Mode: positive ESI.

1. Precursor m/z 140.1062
43.0171=271 [C2H3O+ loss of C6H11N] 44.0490=932 [C2H6N+ loss of C6H8O] 45.0326=663 [C2H5O+ loss of C6H9N] 55.0536=516 [C4H7+ loss of C4H7NO] 56.0482=236 [C3H6N+ loss of C5H8O]
77.0380=286 [C6H5+ loss of C2H9NO] 79.0537=1000 [C6H7+ loss of C2H7NO] 80.0490=484 [C5H6N+ loss of C3H8O] 81.0568=472 81.0689=227 [C6H9+ loss of C2H5NO]
94.0650=417 [C6H8N+ loss of C2H6O] 96.0798=519 [C6H10N+ loss of C2H4O] 97.0631=390 98.9852=261
Composition C8H14NO+; not identified further. tR 128 s.

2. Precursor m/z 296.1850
43.0172=145 [C2H3O+] 44.0488=216 [C2H6N+] 55.0534=145 [C4H7+] 70.0647=243 [C4H8N+] 85.0641=118 [C5H9O+]
122.0960=212 [C8H12N+] 135.0799=136 [C9H11O+] 148.1115=207 [C10H14N+] 166.1217=604 [C10H16NO+] 175.1116=159 [C12H15O+]
208.1696=215 [C13H22NO+ loss of C3H4O3] 260.1617=116 278.1745=350 [C16H24NO3+ loss of H2O] 296.1852=1000 [precursor]
Composition C16H26NO4+; not identified further. tR 129 s.

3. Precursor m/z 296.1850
43.0174=115 [C2H3O+] 70.0650=118 [C4H8N+] 93.0690=100 [C7H9+] 122.0962=226 [C8H12N+] 133.1013=90 [C10H13+]
147.1154=65 [C11H15+] 148.1130=88 166.1223=538 [C10H16NO+] 175.1115=78 [C12H15O+] 190.1588=110 [C13H20N+]
209.1178=75 [C12H17O3+ loss of C4H9NO] 218.1531=72 [C14H20NO+ loss of C2H6O3] 278.1750=205 [C16H24NO3+ loss of H2O] 296.1858=1000 [precursor]
Composition C16H26NO4+; not identified further. tR 130 s.

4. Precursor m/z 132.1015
41.0384=139 [C3H5+ loss of C3H9NO2] 43.0165=280 43.0529=681 [C3H7+ loss of C3H7NO2] 44.0492=1000 [C2H6N+ loss of C4H8O2] 47.0119=396 [CH3O2+ loss of C5H11N]
47.0218=113 55.0180=234 [C3H3O+ loss of C3H11NO] 55.0535=473 [C4H7+ loss of C2H7NO2] 55.9396=78 55.9910=61
56.0480=270 58.0652=245 [C3H8N+ loss of C3H6O2] 62.9815=345 64.9691=565
Likely formula C6H13NO2 ([M+H]+, ion C6H14NO2+). tR 131 s.

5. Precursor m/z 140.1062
42.0336=299 [C2H4N+ loss of C6H10O] 43.0171=1000 [C2H3O+ loss of C6H11N] 44.0492=753 [C2H6N+ loss of C6H8O] 55.0537=232 [C4H7+ loss of C4H7NO] 63.9315=288
67.0535=242 [C5H7+ loss of C3H7NO] 72.0806=276 [C4H10N+ loss of C4H4O] 81.0556=345 81.0691=269 [C6H9+ loss of C2H5NO] 96.0793=519
98.0596=555 [C5H8NO+ loss of C3H6] 107.0726=375 [C7H9N+•] 108.0804=293 [C7H10N+ loss of CH4O] 123.0810=291 [C8H11O+ loss of NH3]
Composition C8H14NO+; not identified further. tR 132 s.

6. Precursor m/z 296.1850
43.0169=266 [C2H3O+] 70.0650=167 [C4H8N+] 85.0644=130 [C5H9O+] 122.0966=149 [C8H12N+] 147.1156=227 [C11H15+]
148.1121=133 [C10H14N+] 149.0965=122 [C10H13O+] 166.1228=542 [C10H16NO+] 190.1588=192 [C13H20N+] 194.1183=129 [C11H16NO2+]
201.1295=123 206.1541=139 [C13H20NO+ loss of C3H6O3] 278.1752=178 [C16H24NO3+ loss of H2O] 296.1859=1000 [precursor]
Likely formula C16H25NO4 ([M+H]+, ion C16H26NO4+). tR 133 s.

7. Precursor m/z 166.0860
42.0328=40 [C2H4N+] 51.0224=64 [C4H3+] 77.0383=1000 [C6H5+ phenyl] 78.0419=21 79.0540=75 [C6H7+ loss of C3H5NO2]
91.0539=204 [C7H7+ benzyl/tropylium] 93.0685=30 [C7H9+ loss of C2H3NO2] 102.0457=41 103.0536=754 [C8H7+ loss of CH5NO2] 118.0643=21 [C8H8N+ loss of CH4O2]
119.0728=27 120.0803=72 [C8H10N+ phenylalanine immonium]
Level 2: Phenylalanine | C9H11NO2 | [M+H]+ | c1cccc(CC(N)C(=O)O)c1. Belongs to Carboxylic acids and derivatives. tR 134 s.

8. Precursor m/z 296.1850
91.0541=106 [C7H7+] 94.0651=125 [C6H8N+] 122.0953=180 [C8H12N+] 133.1004=125 [C10H13+] 138.0916=198 [C8H12NO+]
149.0967=137 [C10H13O+] 166.1222=559 [C10H16NO+] 177.1264=135 [C12H17O+] 190.1221=98 [C12H16NO+] 190.1589=171 [C13H20N+]
192.1006=109 [C11H14NO2+] 208.1686=155 [C13H22NO+ loss of C3H4O3] 278.1758=158 [C16H24NO3+ loss of H2O] 296.1861=1000 [precursor]
Likely formula C16H25NO4 ([M+H]+, ion C16H26NO4+). tR 134 s.

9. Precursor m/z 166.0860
42.0333=27 [C2H4N+] 51.0226=70 [C4H3+] 77.0387=1000 [C6H5+ phenyl] 79.0542=86 [C6H7+ loss of C3H5NO2] 91.0542=221 [C7H7+ benzyl/tropylium]
93.0695=31 [C7H9+ loss of C2H3NO2] 102.0461=36 103.0538=581 [C8H7+ loss of CH5NO2] 118.0647=24 [C8H8N+ loss of CH4O2] 120.0808=69 [C8H10N+ phenylalanine immonium]
[M+H]+ of Phenylalanine (C9H11NO2); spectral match. NC(Cc1ccccc1)C(=O)O. Belongs to Organic acids and derivatives / Carboxylic acids and derivatives. tR 136 s.

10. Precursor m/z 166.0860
51.0225=68 [C4H3+] 65.0383=24 [C5H5+] 77.0385=1000 [C6H5+ phenyl] 79.0541=108 [C6H7+ loss of C3H5NO2] 91.0541=203 [C7H7+ benzyl/tropylium]
93.0701=27 [C7H9+ loss of C2H3NO2] 102.0459=52 103.0537=644 [C8H7+ loss of CH5NO2] 118.0646=32 [C8H8N+ loss of CH4O2] 120.0805=65 [C8H10N+ phenylalanine immonium]
Putatively Phenylalanine (C9H11NO2, [M+H]+): NC(Cc1ccccc1)C(=O)O. Belongs to Carboxylic acids and derivatives. tR 137 s.

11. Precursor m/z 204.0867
41.0380=430 [C3H5+] 43.0166=348 [C2H3O+] 44.0486=1000 [C2H6N+] 53.0379=825 [C4H5+] 55.0180=770 [C3H3O+]
56.0493=845 [C3H6N+] 70.0641=251 [C4H8N+] 71.0117=213 [C3H3O2+] 78.0352=808 83.0481=362 [C5H7O+]
84.0427=311 85.0095=382 96.0438=495 [C5H6NO+] 98.0590=379 [C5H8NO+]
Composition C8H14NO5+; not identified further. tR 138 s.
Chance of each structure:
  CC(=O)NC1C2OCC(O2)C(O)C1O as [M+H]+ (7%)
  CC(=O)NC1=CC(O)C(CO)OC1O as [M+H]+ (6%)
  CC(=O)NC1C(O)OC2COC1C2O as [M+H]+ (5%)
  CC(=O)NC1C(O)OC2C(O)COC12 as [M+H]+ (in silico) (5%)
  N-acetylglucosamine, CC(=O)NC1C(O)OC(CO)C(O)C1O as [M+H-H2O]+ (4%)
  none of these (73%)

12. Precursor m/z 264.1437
69.0333=50 [C4H5O+] 72.0441=31 81.0330=27 84.0436=218 [C4H6NO+] 96.0439=158 [C5H6NO+]
97.0269=34 98.0597=164 [C5H8NO+] 109.0275=37 110.0579=28 126.0540=210 [C6H8NO2+]
138.0546=1000 [C7H8NO2+] 138.0997=23 144.0650=327 [C6H10NO3+] 168.0633=59
Likely formula C11H21NO6 ([M+H]+, ion C11H22NO6+). Likely class: Organooxygen compounds. tR 139 s.
Chance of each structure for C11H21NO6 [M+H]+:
  CC(=O)NC1C(OC(C)C)OC(CO)C(O)C1O (25%)
  CCCOC1OC(CO)C(O)C(O)C1NC(C)=O (12%)
  none of these (63%)

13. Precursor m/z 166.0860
51.0226=75 [C4H3+] 65.0384=27 [C5H5+] 77.0386=1000 [C6H5+ phenyl] 77.0819=20 79.0541=139 [C6H7+ loss of C3H5NO2]
91.0540=286 [C7H7+ benzyl/tropylium] 93.0698=41 [C7H9+ loss of C2H3NO2] 102.0462=56 103.0541=781 [C8H7+ loss of CH5NO2] 118.0651=34 [C8H8N+ loss of CH4O2]
119.0715=20 120.0805=89 [C8H10N+ phenylalanine immonium]
Neutral formula C9H11NO2 ([M+H]+); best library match Phenylalanine, SMILES NC(Cc1ccccc1)C(=O)O. Stereochemistry is not determined. Belongs to Carboxylic acids and derivatives. tR 139 s.

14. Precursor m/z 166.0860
44.9957=20 51.0222=131 [C4H3+] 65.0391=46 [C5H5+] 77.0381=1000 [C6H5+ phenyl] 77.0828=21
79.0535=48 [C6H7+ loss of C3H5NO2] 91.0540=232 [C7H7+ benzyl/tropylium] 93.0697=132 [C7H9+ loss of C2H3NO2] 102.0456=65 103.0537=747 [C8H7+ loss of CH5NO2]
120.0808=135 [C8H10N+ phenylalanine immonium]
Putatively Phenylalanine (C9H11NO2, [M+H]+): NC(Cc1ccccc1)C(=O)O Regioisomers cannot be ruled out by MS2. Belongs to Organic acids and derivatives / Carboxylic acids and derivatives. tR 143 s.

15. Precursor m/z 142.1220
43.0170=140 [C2H3O+ loss of C6H13N] 55.0540=411 [C4H7+ loss of C4H9NO] 56.9422=109 69.0335=102 [C4H5O+ loss of C4H11N] 69.0691=172 [C5H9+ loss of C3H7NO]
81.0695=58 [C6H9+ loss of C2H7NO] 83.0487=624 [C5H7O+ loss of C3H9N] 83.0846=143 [C6H11+ loss of C2H5NO] 97.1005=309 [C7H13+ loss of CH3NO] 97.9686=117
100.0751=255 [C5H10NO+ loss of C3H6] 107.0864=106 125.0959=1000 [C8H13O+ loss of NH3] 142.1228=478 [precursor]
Composition C8H16NO+; not identified further. tR 146 s.

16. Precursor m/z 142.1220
43.0171=171 [C2H3O+ loss of C6H13N] 44.0492=287 [C2H6N+ loss of C6H10O] 55.0540=1000 [C4H7+ loss of C4H9NO] 56.0482=87 [C3H6N+ loss of C5H10O] 56.9418=147
57.0328=66 [C3H5O+ loss of C5H11N] 71.9298=83 72.0431=67 [C3H6NO+ loss of C5H10] 79.0539=195 [C6H7+ loss of C2H9NO] 81.0697=180 [C6H9+ loss of C2H7NO]
83.0850=109 [C6H11+ loss of C2H5NO] 91.0530=97 100.0753=198 [C5H10NO+ loss of C3H6] 124.1112=70 [C8H14N+ loss of H2O]
Composition C8H16NO+; not identified further. tR 146 s.

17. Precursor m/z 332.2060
43.0171=68 [C2H3O+] 70.0650=147 [C4H8N+] 72.0797=50 [C4H10N+] 88.0758=76 [C4H10NO+] 147.1167=113 [C11H15+]
148.1109=77 [C10H14N+] 154.0837=50 158.1175=62 [C8H16NO2+] 165.1259=95 [C11H17O+] 224.1645=53 [C13H22NO2+]
226.1802=875 [C13H24NO2+] 278.1750=290 [C16H24NO3+ loss of 3 H2O] 296.1848=450 [C16H26NO4+ loss of 2 H2O] 314.1961=1000 [C16H28NO5+ loss of H2O]
Likely formula C16H29NO6 ([M+H]+, ion C16H30NO6+). tR 147 s.

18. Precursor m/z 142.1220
43.0171=156 [C2H3O+ loss of C6H13N] 44.0486=57 [C2H6N+ loss of C6H10O] 55.0540=543 [C4H7+ loss of C4H9NO] 69.0331=62 [C4H5O+ loss of C4H11N] 69.0702=73 [C5H9+ loss of C3H7NO]
72.0443=136 [C3H6NO+ loss of C5H10] 83.0487=230 [C5H7O+ loss of C3H9N] 83.0847=166 [C6H11+ loss of C2H5NO] 97.1006=639 [C7H13+ loss of CH3NO] 97.9680=86
100.0752=80 [C5H10NO+ loss of C3H6] 110.0600=51 125.0961=1000 [C8H13O+ loss of NH3] 142.1220=354 [precursor]
Composition C8H16NO+; not identified further. tR 148 s.

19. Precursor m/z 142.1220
41.0378=547 [C3H5+] 43.0171=407 [C2H3O+ loss of C6H13N] 43.0413=361 44.0491=323 [C2H6N+ loss of C6H10O] 53.0382=483 [C4H5+ loss of C4H11NO]
55.0542=1000 [C4H7+ loss of C4H9NO] 56.0492=134 [C3H6N+ loss of C5H10O] 58.0292=126 [C2H4NO+ loss of C6H12] 65.0385=217 [C5H5+ loss of C3H11NO] 72.0426=167
72.9371=117 73.0520=132 79.0539=164 [C6H7+ loss of C2H9NO] 91.0540=129
Likely formula C8H15NO ([M+H]+, ion C8H16NO+). tR 148 s.

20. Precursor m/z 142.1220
44.0497=82 [C2H6N+ loss of C6H10O] 55.0541=488 [C4H7+ loss of C4H9NO] 56.9419=71 67.0528=87 69.0333=44 [C4H5O+ loss of C4H11N]
69.0699=54 [C5H9+ loss of C3H7NO] 73.0518=81 83.0487=304 [C5H7O+ loss of C3H9N] 83.0846=132 [C6H11+ loss of C2H5NO] 97.1009=548 [C7H13+ loss of CH3NO]
100.0750=46 [C5H10NO+ loss of C3H6] 124.1115=150 [C8H14N+ loss of H2O] 125.0957=1000 [C8H13O+ loss of NH3] 142.1215=409 [precursor]
Composition C8H16NO+; not identified further. tR 149 s.

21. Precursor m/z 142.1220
43.0172=232 [C2H3O+ loss of C6H13N] 55.0169=70 [C3H3O+ loss of C5H13N] 55.0541=518 [C4H7+ loss of C4H9NO] 56.9422=251 69.0331=154 [C4H5O+ loss of C4H11N]
70.0651=66 [C4H8N+ loss of C4H8O] 81.0696=191 [C6H9+ loss of C2H7NO] 83.0489=309 [C5H7O+ loss of C3H9N] 83.0854=208 [C6H11+ loss of C2H5NO] 91.0545=59
97.1007=342 [C7H13+ loss of CH3NO] 98.9737=59 125.0958=1000 [C8H13O+ loss of NH3] 142.1224=692 [precursor]
Composition C8H16NO+; not identified further. tR 151 s.

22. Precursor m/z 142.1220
43.0175=216 [C2H3O+ loss of C6H13N] 44.0478=115 55.0538=1000 [C4H7+ loss of C4H9NO] 56.9416=95 58.0641=82 [C3H8N+ loss of C5H8O]
69.0696=126 [C5H9+ loss of C3H7NO] 73.0518=109 79.0537=109 [C6H7+ loss of C2H9NO] 81.0700=112 [C6H9+ loss of C2H7NO] 82.0651=111 [C5H8N+ loss of C3H8O]
83.0480=235 [C5H7O+ loss of C3H9N] 83.0854=117 [C6H11+ loss of C2H5NO] 125.0954=177 [C8H13O+ loss of NH3] 142.1228=93 [precursor]
Composition C8H16NO+; not identified further. tR 151 s.

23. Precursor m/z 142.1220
41.0384=934 [C3H5+] 42.0333=100 [C2H4N+] 43.0182=360 [C2H3O+ loss of C6H13N] 43.0537=160 [C3H7+ loss of C5H9NO] 44.0489=1000 [C2H6N+ loss of C6H10O]
55.0540=800 [C4H7+ loss of C4H9NO] 55.9345=202 56.0486=229 [C3H6N+ loss of C5H10O] 56.9421=577 56.9644=72
57.9341=139 60.9570=120 72.0437=316 [C3H6NO+ loss of C5H10] 73.0519=94
Likely formula C8H15NO ([M+H]+, ion C8H16NO+). tR 151 s.

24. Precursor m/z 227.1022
41.0378=22 43.0531=25 56.0487=140 [C3H6N+] 70.0650=1000 [C4H8N+] 72.9364=28
84.0436=479 [C4H6NO+] 116.0717=23 118.0640=23
Likely formula C10H14N2O4 ([M+H]+, ion C10H15N2O4+). Likely class: Carboxylic acids and derivatives. tR 152 s.
Chance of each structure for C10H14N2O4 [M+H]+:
  Cyclo(Pro-Glu), O=C(O)CCC1NC(=O)C2CCCN2C1=O (42%)
  none of these (58%)

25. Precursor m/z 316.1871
41.0380=263 [C3H5+] 43.0173=177 [C2H3O+] 55.0541=63 68.9965=47 [C3HO2+] 69.0693=574 [C5H9+]
71.0121=252 [C3H3O2+] 72.0806=1000 [C4H10N+] 84.0806=53 [C5H10N+] 86.0231=73 [C3H4NO2+] 86.0959=133 [C5H12N+]
88.0389=56 [C3H6NO2+] 89.0230=117 [C3H5O3+] 97.0645=35 144.0289=48 [C5H6NO4+]
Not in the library, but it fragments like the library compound (CC(C)CCNC(=O)C(CC(C)C)NC(=O)C1OC1C(=O)O) offset by +0.9952 = +N -CH. Ion C14H26N3O5+, neutral C14H25N3O5. The formula is firmer than the structure. tR 152 s.

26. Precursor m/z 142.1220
43.0173=127 [C2H3O+ loss of C6H13N] 44.0490=224 [C2H6N+ loss of C6H10O] 53.0374=339 [C4H5+ loss of C4H11NO] 55.0540=1000 [C4H7+ loss of C4H9NO] 56.9414=237
57.0329=120 [C3H5O+ loss of C5H11N] 60.9848=139 68.0570=142 69.0335=286 [C4H5O+ loss of C4H11N] 69.0688=174 [C5H9+ loss of C3H7NO]
79.0535=109 [C6H7+ loss of C2H9NO] 81.0695=216 [C6H9+ loss of C2H7NO] 97.1014=143 [C7H13+ loss of CH3NO] 124.1129=154
Composition C8H16NO+; not identified further. tR 153 s.

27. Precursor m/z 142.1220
41.0375=489 [C3H5+] 43.0172=560 [C2H3O+ loss of C6H13N] 44.0492=1000 [C2H6N+ loss of C6H10O] 53.0386=217 [C4H5+ loss of C4H11NO] 55.9342=187
56.9416=357 60.9846=141 65.0360=141 69.0575=297 72.0426=266
77.0385=221 [C6H5+ loss of C2H11NO] 97.0646=124 [C6H9O+ loss of C2H7N] 108.0809=95 [C7H10N+ loss of CH6O] 113.0208=166
Likely formula C8H15NO ([M+H]+, ion C8H16NO+). tR 153 s.

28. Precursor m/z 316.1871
69.0694=84 [C5H9+] 72.0810=1000 [C4H10N+] 86.0962=124 [C5H12N+] 89.1070=151 [C4H13N2+] 132.0285=43 [C4H6NO4+]
139.0749=35 144.0294=58 [C5H6NO4+] 200.0920=814 [C9H14NO4+] 224.1653=44 [C13H22NO2+ loss of CH4N2O3] 227.1017=34
280.1900=63 298.2015=249 299.1601=127 [C14H23N2O5+ loss of NH3] 316.1866=225 [precursor]
Likely formula C14H25N3O5 ([M+H]+, ion C14H26N3O5+). Likely class: Carboxylic acids and derivatives. tR 153 s.
Chance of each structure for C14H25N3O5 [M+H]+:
  CC(C)CC(NC(=O)C1OC1C(=O)O)C(=O)NCCCCN (37%)
  CCC(C)C(NC(=O)C1OC1C(=O)O)C(=O)NCCCCN (11%)
  none of these (52%)

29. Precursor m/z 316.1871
41.0380=171 [C3H5+] 43.0175=243 [C2H3O+] 55.0540=47 [C4H7+] 67.0541=45 [C5H7+] 69.0698=553 [C5H9+]
71.0125=130 [C3H3O2+] 72.0809=1000 [C4H10N+] 84.0806=41 [C5H10N+] 86.0237=60 [C3H4NO2+] 86.0965=177 [C5H12N+]
89.0226=120 [C3H5O3+] 97.0640=34 132.0803=35 162.1272=33
Likely formula C14H25N3O5 ([M+H]+, ion C14H26N3O5+). Likely class: Carboxylic acids and derivatives. tR 153 s.
Chance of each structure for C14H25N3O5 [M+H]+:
  CC(C)CC(NC(=O)C1OC1C(=O)O)C(=O)NCCCCN (44%)
  CCC(C)C(NC(=O)C1OC1C(=O)O)C(=O)NCCCCN (26%)
  none of these (30%)

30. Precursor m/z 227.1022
70.0653=1000 [C4H8N+ pyrrolinium (proline/pyrrolidine immonium)] 72.9366=83 84.0439=687 [C4H6NO+] 86.0960=144 [C5H12N+] 102.0555=71
111.0807=72 113.9630=63 116.0707=385 [C5H10NO2+] 120.0786=86 123.0875=25
125.0714=59 [C6H9N2O+] 181.0967=210 [C9H13N2O2+ loss of CH2O2] 199.0748=81 209.0934=62
C10H14N2O4, seen as [M+H]+. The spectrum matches PyroGlu-Pro, O=C1CCC(C(=O)N2CCCC2C(=O)O)N1 (MSI level 2). Class: Organic acids and derivatives > Carboxylic acids and derivatives. tR 155 s.

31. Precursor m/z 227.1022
41.0377=109 [C3H5+] 55.0541=104 [C4H7+] 56.0483=159 [C3H6N+] 69.9488=24 70.0650=1000 [C4H8N+]
84.0438=350 [C4H6NO+] 125.0703=97 [C6H9N2O+]
Likely formula C10H14N2O4 ([M+H]+, ion C10H15N2O4+). Likely class: Carboxylic acids and derivatives. tR 155 s.
Chance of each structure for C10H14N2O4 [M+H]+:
  Cyclo(Pro-Glu), O=C(O)CCC1NC(=O)C2CCCN2C1=O (42%)
  none of these (58%)

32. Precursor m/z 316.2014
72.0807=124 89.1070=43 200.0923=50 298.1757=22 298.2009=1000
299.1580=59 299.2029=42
Unassigned. tR 157 s.

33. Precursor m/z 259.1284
53.0579=34 139.0719=46 [C3H11N2O4+] 140.1057=47 [C8H14NO+] 145.9871=59 153.0896=67 [C9H13O2+]
164.0712=134 [C9H10NO2+ loss of C2H9NO3] 187.1495=29 195.1014=1000 196.1050=78 241.1207=66
259.1278=604 [precursor]
Formula C11H18N2O5 ([M+H]+), rings plus double bonds: 4. No structure assigned. tR 158 s.

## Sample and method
Source: Aspergillus section Flavi
Acquired on: Agilent Quadrupole Time-of-Flight LC/MS
Preparation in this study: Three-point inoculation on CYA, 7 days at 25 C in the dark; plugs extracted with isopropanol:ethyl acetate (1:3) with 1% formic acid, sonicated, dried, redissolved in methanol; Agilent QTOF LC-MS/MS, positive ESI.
Run details: extract: isopropanol:ethyl acetate (1:3) with 1% formic acid; medium: Czapek yeast agar (CYA); material: agar culture plugs; time: 7 days
Data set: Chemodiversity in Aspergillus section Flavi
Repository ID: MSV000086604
